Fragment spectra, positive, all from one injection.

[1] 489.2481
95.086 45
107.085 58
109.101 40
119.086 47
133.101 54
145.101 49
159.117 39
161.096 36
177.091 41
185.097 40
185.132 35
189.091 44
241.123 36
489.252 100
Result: Composition C27H37O8+; not identified further. Observed at 9.7 min.
Peak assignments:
  m/z 95.086 C7H11+
  m/z 107.085 C8H11+
  m/z 109.101 C8H13+
  m/z 119.086 C9H11+
  m/z 133.101 C10H13+
  m/z 145.101 C11H13+
  m/z 159.117 C12H15+
  m/z 161.096 C11H13O+
  m/z 177.091 C11H13O2+
  m/z 185.097 C13H13O+
  m/z 185.132 C14H17+
  m/z 189.091 C12H13O2+
  m/z 241.123 C16H17O2+
  m/z 489.252 precursor

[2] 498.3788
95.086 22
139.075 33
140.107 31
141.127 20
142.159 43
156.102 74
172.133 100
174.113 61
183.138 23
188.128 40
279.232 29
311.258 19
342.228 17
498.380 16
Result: Composition C28H52NO6+; not identified further. Class: Fatty Acyls. Observed at 10.8 min.
Peak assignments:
  m/z 95.086 C7H11+
  m/z 139.075 C8H11O2+
  m/z 140.107 C8H14NO+
  m/z 141.127 C9H17O+
  m/z 142.159 C9H20N+
  m/z 156.102 C8H14NO2+
  m/z 172.133 C9H18NO2+
  m/z 174.113 C8H16NO3+
  m/z 183.138 C11H19O2+
  m/z 188.128 C9H18NO3+
  m/z 279.232 C18H31O2+
  m/z 311.258 C19H35O3+
  m/z 342.228 C18H32NO5+
  m/z 498.380 precursor

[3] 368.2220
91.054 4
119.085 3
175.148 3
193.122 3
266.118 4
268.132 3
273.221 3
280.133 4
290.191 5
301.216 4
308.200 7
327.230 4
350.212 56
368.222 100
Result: Composition C23H30NO3+; not identified further. Observed at 10.8 min.
Peak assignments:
  m/z 91.054 C7H7+
  m/z 119.085 C9H11+
  m/z 175.148 C13H19+
  m/z 193.122 C12H17O2+
  m/z 266.118 C17H16NO2+
  m/z 280.133 C18H18NO2+
  m/z 290.191 C21H24N+
  m/z 301.216 C20H29O2+
  m/z 308.200 C21H26NO+
  m/z 350.212 C23H28NO2+
  m/z 368.222 precursor

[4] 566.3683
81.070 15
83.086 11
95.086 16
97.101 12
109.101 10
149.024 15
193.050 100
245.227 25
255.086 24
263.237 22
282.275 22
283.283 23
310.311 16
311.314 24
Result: C31H52NO8+; most likely C31H48O8 as [M+NH4]+. No structure assigned. Observed at 11.3 min.
Peak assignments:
  m/z 81.070 C6H9+
  m/z 83.086 C6H11+
  m/z 95.086 C7H11+
  m/z 97.101 C7H13+
  m/z 109.101 C8H13+
  m/z 149.024 C8H5O3+
  m/z 193.050 C10H9O4+
  m/z 245.227 C18H29+
  m/z 255.086 C12H15O6+
  m/z 263.237 C18H31O+
  m/z 310.311 C20H40NO+

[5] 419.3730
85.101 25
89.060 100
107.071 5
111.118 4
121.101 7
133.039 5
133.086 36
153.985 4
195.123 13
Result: Composition C24H51O5+; not identified further. Observed at 11.9 min.
Peak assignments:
  m/z 85.101 C6H13+
  m/z 107.071 C4H11O3+
  m/z 111.118 C8H15+
  m/z 121.101 C9H13+
  m/z 195.123 C8H19O5+

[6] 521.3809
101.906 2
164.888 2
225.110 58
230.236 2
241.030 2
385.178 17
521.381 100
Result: C29H54NaO6+; most likely C29H54O6 as [M+Na]+. No structure assigned. Another ion of the same compound would help confirm this. Observed at 12.3 min.
Peak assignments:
  m/z 225.110 C10H18NaO4+
  m/z 521.381 precursor

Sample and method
Source given for the study: environmental samples
Acquired on: Q Exactive
Preparation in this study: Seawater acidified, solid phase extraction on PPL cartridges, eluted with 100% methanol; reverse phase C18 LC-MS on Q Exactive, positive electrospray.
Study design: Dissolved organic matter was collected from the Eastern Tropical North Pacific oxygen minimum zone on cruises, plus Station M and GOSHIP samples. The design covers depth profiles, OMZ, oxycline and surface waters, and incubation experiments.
Extract: solid phase extraction (PPL), methanol
Method: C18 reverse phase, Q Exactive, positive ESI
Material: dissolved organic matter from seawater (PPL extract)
Data set: Lab ETNP 2017 and 2018
